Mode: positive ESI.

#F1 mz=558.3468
95.086 32 C7H11+
97.102 9 C7H13+
126.022 100 C2H8NO3S+
145.101 17 C11H13+
159.117 27 C12H15+
161.133 17 C12H17+
187.148 18 C14H19+
191.143 24 C13H19O+
201.164 17 C15H21+
203.180 9 C15H23+
213.163 39
215.181 9 C16H23+
227.180 20 C17H23+
241.195 23 C18H25+
248.095 42 C10H18NO4S+
250.111 45 C10H20NO4S+
253.196 30 C19H25+
255.212 38 C19H27+
281.226 9 C21H29+
316.157 23 C15H26NO4S+
379.300 67 C27H39O+
504.315 72 C29H46NO4S+ (3 H2O lost)
C29H52NO7S+; most likely C29H51NO7S as [M+H]+. No structure assigned. Class: Steroids and steroid derivatives. RT 15.7 min.

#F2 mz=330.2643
67.055 44 C5H7+
79.055 29 C6H7+
81.071 67 C6H9+
83.086 36 C6H11+
93.070 47 C7H9+
95.086 72 C7H11+
97.102 35 C7H13+
107.086 42 C8H11+
109.102 88 C8H13+
119.086 30 C9H11+
121.102 44 C9H13+
123.117 34 C9H15+
125.097 65 C8H13O+
133.102 37 C10H13+
135.117 50 C10H15+
139.112 46 C9H15O+
149.133 53 C11H17+
171.102 40 C9H15O3+
189.112 92 C9H17O4+
231.211 36 C17H27+ (CH9NO4 lost)
277.216 100 C18H29O2+ (2 H2O + NH3 lost)
295.228 48 C18H31O3+ (H2O + NH3 lost)
C18H36NO4+; most likely C18H32O4 as [M+NH4]+. No structure assigned. RT 15.7 min.

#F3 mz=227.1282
57.071 50 C4H9+
69.071 72 C5H9+
81.071 48 C6H9+
83.086 56 C6H11+
85.065 98 C5H9O+
93.070 48 C7H9+
95.086 88 C7H11+
97.102 41 C7H13+
107.086 56 C8H11+
109.102 66 C8H13+
121.102 100 C9H13+
123.081 38 C8H11O+
131.086 40 C10H11+ (C2H8O4 lost)
135.117 77 C10H15+ (C2H4O4 lost)
149.096 56 C10H13O+ (C2H6O3 lost)
149.133 50 C11H17+ (CH2O4 lost)
163.112 40 C11H15O+ (CH2O2 + H2O lost)
167.107 43 C10H15O2+ (C2H4O2 lost)
169.086 51 C9H13O3+ (C3H6O lost)
191.107 78 C12H15O2+ (2 H2O lost)
191.180 52
209.117 63 C12H17O3+ (H2O lost)
C12H19O4+; most likely C12H18O4 as [M+H]+. No structure assigned. RT 15.8 min.

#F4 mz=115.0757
55.055 17 C4H7+ (C2H4O2 lost)
57.034 4 C3H5O+ (C3H6O lost)
59.050 7 C3H7O+ (C3H4O lost)
69.034 3
69.071 100 C5H9+ (CH2O2 lost)
70.066 7
71.030 3
73.066 19 C4H9O+ (C2H2O lost)
75.027 4
79.055 3
93.037 4
97.029 5
97.065 32 C6H9O+ (H2O lost)
115.076 15 C6H11O2+ precursor
C6H11O2+; most likely C6H10O2 as [M+H]+. No structure assigned. Class: Lactones. RT 15.7 min.

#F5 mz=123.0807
55.055 2
56.966 3
67.055 22 C5H7+ (C3H4O lost)
79.019 6 C5H3O+ (C3H8 lost)
79.055 24 C6H7+ (C2H4O lost)
81.071 46 C6H9+ (C2H2O lost)
93.071 2
95.050 19 C6H7O+ (C2H4 lost)
95.086 17 C7H11+ (CO lost)
96.045 2
105.034 2
123.081 100 C8H11O+ precursor
C8H11O+; most likely C8H10O as [M+H]+. No structure assigned. RT 15.8 min.
Ranked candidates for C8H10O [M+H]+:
- 4-Ethylphenol, CCc1ccc(O)cc1 (7%)
- 1-Phenylethanol, CC(O)c1ccccc1 (7%)
- 2-Ethylphenol, CCc1ccccc1O (4%)
- 2-Methylbenzyl alcohol, Cc1ccccc1CO (3%)
- none of these (79%)

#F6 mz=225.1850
57.071 14 C4H9+
67.055 13 C5H7+
69.071 24 C5H9+
81.071 27 C6H9+
83.086 19 C6H11+
85.065 19 C5H9O+
93.070 12 C7H9+
95.086 37 C7H11+
107.086 27 C8H11+
109.102 56 C8H13+
117.980 11
119.086 29 C9H11+
121.101 21 C9H13+
123.081 11 C8H11O+
123.117 23 C9H15+
133.102 24
135.117 15 C10H15+ (C4H10O2 lost)
147.117 16 C11H15+ (C3H10O2 lost)
149.133 100 C11H17+ (C3H8O2 lost)
161.096 12
169.086 16
189.164 25 C14H21+ (2 H2O lost)
Ion formula C14H25O2+; adduct and structure open. RT 15.7 min.

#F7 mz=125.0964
54.035 32
55.019 6 C3H3O+ (C5H10 lost)
55.055 40 C4H7+ (C4H6O lost)
67.055 7 C5H7+ (C3H6O lost)
69.034 38 C4H5O+ (C4H8 lost)
69.071 51 C5H9+ (C3H4O lost)
79.055 60 C6H7+ (C2H6O lost)
81.071 38 C6H9+ (C2H4O lost)
83.050 44 C5H7O+ (C3H6 lost)
83.086 7 C6H11+ (C2H2O lost)
84.045 14
85.015 6
91.055 7 C7H7+ (CH6O lost)
97.029 31
97.040 7
97.065 50 C6H9O+ (C2H4 lost)
97.102 12 C7H13+ (CO lost)
107.049 12
107.086 58 C8H11+ (H2O lost)
121.110 7
125.096 100 C8H13O+ precursor
Ion formula C8H13O+; adduct and structure open. RT 15.8 min.

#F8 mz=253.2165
57.071 58 C4H9+
67.055 35 C5H7+
69.071 48 C5H9+
71.086 42 C5H11+
81.071 82 C6H9+
83.086 41 C6H11+
93.070 40 C7H9+
95.086 100 C7H11+
109.102 74 C8H13+
119.086 25 C9H11+
121.101 26 C9H13+
123.081 30 C8H11O+
123.117 36 C9H15+
135.117 31 C10H15+
141.091 27 C8H13O2+
147.117 25
161.133 32
175.112 15
217.195 24
235.170 39
235.206 25 C16H27O+ (H2O lost)
253.217 29 C16H29O2+ precursor
Ion formula C16H29O2+; adduct and structure open. RT 15.8 min.

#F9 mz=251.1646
57.071 41 C4H9+
59.050 4
67.055 3
81.034 5 C5H5O+
81.071 9 C6H9+
93.071 3
95.050 5 C6H7O+
95.086 10 C7H11+
107.086 5 C8H11+
109.102 7 C8H13+
119.086 4
121.101 5 C9H13+
123.117 10 C9H15+
133.102 3
135.117 4
139.039 13 C7H7O3+
195.102 100 C11H15O3+ (C4H8 lost)
196.105 3
233.154 3
251.165 71 C15H23O3+ precursor
Ion formula C15H23O3+; adduct and structure open. RT 15.8 min.

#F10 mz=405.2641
81.071 15 C6H9+
93.070 20 C7H9+
95.086 35 C7H11+
105.071 13 C8H9+
107.086 16 C8H11+
109.102 14 C8H13+
121.102 13 C9H13+
131.086 11 C10H11+
133.102 15 C10H13+
145.102 16 C11H13+
147.117 15 C11H15+
159.117 12 C12H15+
161.133 12 C12H17+
199.149 10 C15H19+
202.085 10
305.228 10 C23H29+
323.237 24 C23H31O+ (CH6O4 lost)
333.223 15 C24H29O+ (H8O4 lost)
341.248 48 C23H33O2+ (CH2O2 + H2O lost)
351.233 44 C24H31O2+ (3 H2O lost)
369.243 24 C24H33O3+ (2 H2O lost)
405.265 100 C24H37O5+ precursor
C24H37O5+; most likely C24H36O5 as [M+H]+. No structure assigned. Class: Steroids and steroid derivatives. RT 15.7 min.
Ranked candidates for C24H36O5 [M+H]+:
- 6,7-diketolithocholic acid, CC(CCC(=O)O)C1CCC2C3C(=O)C(=O)C4CC(O)CCC4(C)C3CCC12C (5%)
- CC(CCC(=O)O)C1CCC2C3CCC4CC(O)C(=O)C(=O)C4(C)C3CCC12C (4%)
- 2beta,3beta-Dihydroxy-6-oxo-5alpha-chol-7-en-24-oic acid, CC(CCC(=O)O)C1CCC2C3=CC(=O)C4CC(O)C(O)CC4(C)C3CCC21C (4%)
- none of these (87%)

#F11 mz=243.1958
57.035 38 C3H5O+
57.071 45 C4H9+
67.055 41 C5H7+
69.071 41 C5H9+
71.086 37 C5H11+
81.071 53 C6H9+
83.086 37 C6H11+
85.065 25 C5H9O+
93.070 23 C7H9+
95.086 100 C7H11+
97.065 22 C6H9O+
97.102 56 C7H13+
107.086 27 C8H11+
109.102 83 C8H13+
119.086 26 C9H11+
121.101 22 C9H13+
123.117 52 C9H15+
133.102 33 C10H13+
135.117 29
169.087 33
189.164 30 C14H21+ (3 H2O lost)
216.066 28
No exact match. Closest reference: FA 18:2;O ([M+H]+ 297.2424), shifted by -54.0470 (-C4H6). (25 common, 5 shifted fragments) So [M+H]+ of C14H26O3. The scaffold is a hypothesis. RT 15.8 min.

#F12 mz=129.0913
55.019 2
55.055 46 C4H7+ (C3H6O2 lost)
57.071 14 C4H9+ (C3H4O2 lost)
59.050 10 C3H7O+ (C4H6O lost)
69.071 100 C5H9+ (C2H4O2 lost)
71.050 18 C4H7O+ (C3H6O lost)
71.087 7 C5H11+ (C2H2O2 lost)
73.066 19 C4H9O+ (C3H4O lost)
83.050 11 C5H7O+ (C2H6O lost)
83.086 64 C6H11+ (CH2O2 lost)
84.045 5
87.045 2
93.071 5 C7H9+ (2 H2O lost)
101.061 6 C5H9O2+ (C2H4 lost)
111.045 14
111.081 20 C7H11O+ (H2O lost)
111.117 16
129.091 14 C7H13O2+ precursor
C7H13O2+; most likely C7H12O2 as [M+H]+. No structure assigned. RT 15.7 min.

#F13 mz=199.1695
55.055 34 C4H7+
57.071 40 C4H9+
67.055 17 C5H7+
69.071 100 C5H9+
71.086 20 C5H11+
81.071 59 C6H9+
83.086 100 C6H11+
85.066 19 C5H9O+
93.070 30 C7H9+
95.086 41 C7H11+
97.065 38 C6H9O+
97.102 66 C7H13+
107.086 60 C8H11+ (C4H12O2 lost)
109.102 17 C8H13+ (C4H10O2 lost)
111.081 29 C7H11O+ (C5H12O lost)
111.117 47 C8H15+ (C4H8O2 lost)
121.101 51 C9H13+ (C3H10O2 lost)
123.081 20
123.117 21 C9H15+ (C3H8O2 lost)
125.096 23 C8H13O+ (C4H10O lost)
163.148 99 C12H19+ (2 H2O lost)
181.159 30 C12H21O+ (H2O lost)
C12H23O2+; most likely C12H22O2 as [M+H]+. No structure assigned. RT 15.8 min.
Ranked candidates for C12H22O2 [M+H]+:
- 5-Dodecanolide, CCCCCCCC1CCCC(=O)O1 (6%)
- oct-7-enyl 2-methylpropanoate, C=CCCCCCCOC(=O)C(C)C (4%)
- none of these (90%)

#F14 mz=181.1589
55.055 18 C4H7+
67.055 14 C5H7+
69.071 22 C5H9+
79.055 21 C6H7+
81.071 49 C6H9+
83.086 34 C6H11+ (C6H10O lost)
93.071 25 C7H9+ (C5H12O lost)
95.086 28 C7H11+ (C5H10O lost)
97.065 19 C6H9O+ (C6H12 lost)
97.102 42 C7H13+ (C5H8O lost)
107.086 49 C8H11+ (C4H10O lost)
109.102 18 C8H13+ (C4H8O lost)
111.081 19 C7H11O+ (C5H10 lost)
121.102 60 C9H13+ (C3H8O lost)
123.081 100 C8H11O+ (C4H10 lost)
123.117 9 C9H15+ (C3H6O lost)
135.080 9
135.117 19 C10H15+ (C2H6O lost)
139.112 7 C9H15O+ (C3H6 lost)
163.112 17
163.148 77 C12H19+ (H2O lost)
181.159 78 C12H21O+ precursor
Ion formula C12H21O+; adduct and structure open. RT 15.7 min.

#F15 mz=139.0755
55.055 29 C4H7+ (C4H4O2 lost)
67.055 9 C5H7+ (C3H4O2 lost)
69.034 19 C4H5O+ (C4H6O lost)
69.071 45 C5H9+ (C3H2O2 lost)
79.055 22 C6H7+ (C2H4O2 lost)
81.034 18 C5H5O+ (C3H6O lost)
81.071 17 C6H9+ (C2H2O2 lost)
83.050 52 C5H7O+ (C3H4O lost)
83.086 33 C6H11+ (C2O2 lost)
93.071 79 C7H9+ (CH2O2 lost)
95.050 65 C6H7O+ (C2H4O lost)
95.086 39 C7H11+ (CO2 lost)
97.065 42 C6H9O+ (C2H2O lost)
103.055 5 C8H7+ (2 H2O lost)
111.045 7 C6H7O2+ (C2H4 lost)
111.081 20 C7H11O+ (CO lost)
116.972 43
121.029 37
121.040 28
121.065 40 C8H9O+ (H2O lost)
121.101 44
139.076 100 C8H11O2+ precursor
Ion formula C8H11O2+; adduct and structure open. RT 15.8 min.

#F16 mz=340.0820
69.071 8
81.071 12
83.086 7
95.086 12
107.086 8
109.101 14
111.081 13
121.101 9
123.081 7
123.117 7
126.092 7
166.087 22
172.039 11
192.102 16
207.138 8
223.076 100 C15H11O2+
232.076 18 C16H10NO+
250.087 99 C16H12NO2+ (C2H2O4 lost)
294.077 7 C17H12NO4+ (CH2O2 lost)
312.087 36 C17H14NO5+ (CO lost)
322.072 55 C18H12NO5+ (H2O lost)
340.082 9 C18H14NO6+ precursor
C18H14NO6+; most likely C18H13NO6 as [M+H]+. No structure assigned. RT 15.7 min.

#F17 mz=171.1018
55.055 28 C4H7+
57.071 16 C4H9+
69.071 100 C5H9+
71.050 13 C4H7O+
79.055 15 C6H7+ (C3H8O3 lost)
81.071 25 C6H9+ (C3H6O3 lost)
83.086 63 C6H11+ (C3H4O3 lost)
93.070 46 C7H9+ (C2H6O3 lost)
95.086 30 C7H11+ (C2H4O3 lost)
97.065 28 C6H9O+ (C3H6O2 lost)
97.102 24 C7H13+ (C2H2O3 lost)
107.086 49 C8H11+ (CH2O2 + H2O lost)
109.102 19 C8H13+ (CH2O3 lost)
111.044 20 C6H7O2+ (C3H8O lost)
111.081 89 C7H11O+ (C2H4O2 lost)
111.117 13
125.096 74 C8H13O+ (CH2O2 lost)
135.117 48
153.055 14
153.092 38 C9H13O2+ (H2O lost)
153.127 47
171.100 23
Ion formula C9H15O3+; adduct and structure open. RT 15.7 min.

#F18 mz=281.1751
57.071 15 C4H9+
67.055 12 C5H7+
71.086 21 C5H11+
79.055 10 C6H7+
81.071 30 C6H9+
83.086 14 C6H11+
85.065 15 C5H9O+
95.086 44 C7H11+
99.045 17 C5H7O2+
99.081 14 C6H11O+
109.102 27 C8H13+
121.102 15 C9H13+
123.081 17 C8H11O+
123.117 12 C9H15+
135.117 11 C10H15+
151.112 12 C10H15O+
203.144 19 C14H19O+ (C2H6O3 lost)
217.159 36 C15H21O+ (CH2O2 + H2O lost)
219.138 14 C14H19O2+ (C2H6O2 lost)
263.020 22
263.165 100 C16H23O3+ (H2O lost)
263.201 19
Ion formula C16H25O4+; adduct and structure open. RT 15.8 min.

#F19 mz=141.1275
55.055 14 C4H7+ (C5H10O lost)
57.034 14 C3H5O+ (C6H12 lost)
57.071 36 C4H9+ (C5H8O lost)
67.055 35 C5H7+ (C4H10O lost)
71.050 18 C4H7O+ (C5H10 lost)
71.086 22 C5H11+ (C4H6O lost)
79.055 6 C6H7+ (C3H10O lost)
81.071 56 C6H9+ (C3H8O lost)
83.050 9 C5H7O+ (C4H10 lost)
83.086 22 C6H11+ (C3H6O lost)
85.029 12
85.065 4 C5H9O+ (C4H8 lost)
95.050 23
95.086 100 C7H11+ (C2H6O lost)
97.065 14 C6H9O+ (C3H8 lost)
99.045 12
99.081 23 C6H11O+ (C3H6 lost)
113.060 4
118.968 4
123.081 34
123.117 27 C9H15+ (H2O lost)
141.127 4 C9H17O+ precursor
C9H17O+; most likely C9H16O as [M+H]+. No structure assigned. RT 15.7 min.

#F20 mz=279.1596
57.071 16
67.055 6 C5H7+
69.071 4 C5H9+
79.055 3
81.071 12 C6H9+
93.070 4 C7H9+
95.050 4
95.086 15 C7H11+
99.081 4
109.102 9 C8H13+
121.102 6 C9H13+
123.081 5 C8H11O+
123.117 7 C9H15+
137.096 3 C9H13O+
137.133 4 C10H17+
149.024 100 C8H5O3+
261.222 5
279.158 3 C16H23O4+ precursor
Formula C16H22O4, ion [M+H]+. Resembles Dibutyl phthalate (CCCCOC(=O)c1ccccc1C(=O)OCCCC) but not peak for peak; possibly an isomer. Compound class: Benzene and substituted derivatives. RT 15.8 min.

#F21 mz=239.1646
67.055 57 C5H7+
69.071 41 C5H9+
71.050 20 C4H7O+
81.071 37 C6H9+
83.086 19 C6H11+
93.071 20 C7H9+
95.086 58 C7H11+
97.065 28 C6H9O+
105.070 20 C8H9+
107.086 19 C8H11+
109.102 100 C8H13+
113.060 52 C6H9O2+
119.086 32 C9H11+
121.102 39 C9H13+
123.081 56 C8H11O+
123.117 26 C9H15+
125.060 25 C7H9O2+
151.075 23 C9H11O2+ (C5H12O lost)
161.133 18 C12H17+ (C2H6O3 lost)
193.159 56 C13H21O+ (CH2O2 lost)
195.139 22 C12H19O2+ (C2H4O lost)
221.154 37 C14H21O2+ (H2O lost)
Ion formula C14H23O3+; adduct and structure open. RT 15.8 min.

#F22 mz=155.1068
55.055 10 C4H7+
57.034 11 C3H5O+ (C6H10O lost)
57.071 6 C4H9+ (C5H6O2 lost)
67.055 66 C5H7+ (C4H8O2 lost)
69.071 10 C5H9+ (C4H6O2 lost)
71.050 17 C4H7O+ (C5H8O lost)
79.055 5 C6H7+ (C3H8O2 lost)
81.071 76 C6H9+ (C3H6O2 lost)
85.066 8 C5H9O+ (C4H6O lost)
93.070 16 C7H9+ (C2H6O2 lost)
95.050 16 C6H7O+ (C3H8O lost)
95.086 92 C7H11+ (C2H4O2 lost)
97.065 20 C6H9O+ (C3H6O lost)
99.045 5 C5H7O2+ (C4H8 lost)
109.065 21 C7H9O+ (C2H6O lost)
109.102 100 C8H13+ (CH2O2 lost)
113.060 5 C6H9O2+ (C3H6 lost)
119.086 6 C9H11+ (2 H2O lost)
137.060 10
137.096 28 C9H13O+ (H2O lost)
137.133 13
155.107 17 C9H15O2+ precursor
C9H15O2+; most likely C9H14O2 as [M+H]+. No structure assigned. RT 15.8 min.
Ranked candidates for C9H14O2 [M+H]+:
- 5-pent-1-enyloxolan-2-one, CCCC=CC1CCC(=O)O1 (21%)
- none of these (79%)

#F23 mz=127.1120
55.055 7 C4H7+ (C4H8O lost)
57.034 8 C3H5O+ (C5H10 lost)
57.071 11 C4H9+ (C4H6O lost)
67.055 30 C5H7+ (C3H8O lost)
69.034 2
69.071 29 C5H9+ (C3H6O lost)
71.050 15 C4H7O+ (C4H8 lost)
79.055 9 C6H7+ (C2H8O lost)
81.034 6
81.071 65 C6H9+ (C2H6O lost)
83.050 3
83.086 3
85.029 3
85.065 19 C5H9O+ (C3H6 lost)
87.045 6
99.081 3
109.029 6
109.065 26
109.102 100 C8H13+ (H2O lost)
110.105 3
127.112 11 C8H15O+ precursor
Ion formula C8H15O+; adduct and structure open. RT 15.7 min.

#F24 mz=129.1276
55.019 5
55.055 44 C4H7+ (C4H10O lost)
57.071 11 C4H9+ (C4H8O lost)
59.050 12 C3H7O+ (C5H10 lost)
69.034 2
69.071 100 C5H9+ (C3H8O lost)
71.050 20 C4H7O+ (C4H10 lost)
71.086 6 C5H11+ (C3H6O lost)
73.066 22 C4H9O+ (C4H8 lost)
83.050 12
83.086 60 C6H11+ (C2H6O lost)
84.045 6
85.102 3
87.045 5
93.070 3
101.061 4
111.044 16
111.081 23
111.117 19 C8H15+ (H2O lost)
129.127 2 C8H17O+ precursor
Ion formula C8H17O+; adduct and structure open. RT 15.7 min.

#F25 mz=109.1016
53.040 4
55.055 5 C4H7+ (C4H6 lost)
65.039 3
67.055 100 C5H7+ (C3H6 lost)
79.055 16 C6H7+ (C2H6 lost)
81.034 55
81.071 41 C6H9+ (C2H4 lost)
82.066 5
82.074 3
87.005 9
88.005 5
89.002 4
94.042 5
98.008 4
107.086 4
109.102 85 C8H13+ precursor
Ion formula C8H13+; adduct and structure open. RT 15.7 min.

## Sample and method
Sample origin: Mus musculus
Instrument: Q-Exactive
Study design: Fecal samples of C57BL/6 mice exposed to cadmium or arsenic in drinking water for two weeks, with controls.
Medium: drinking water
Method: nanoLC Q-Exactive positive DDA
Material: feces
Time: 2 weeks exposure
Strain: C57BL/6
Dataset: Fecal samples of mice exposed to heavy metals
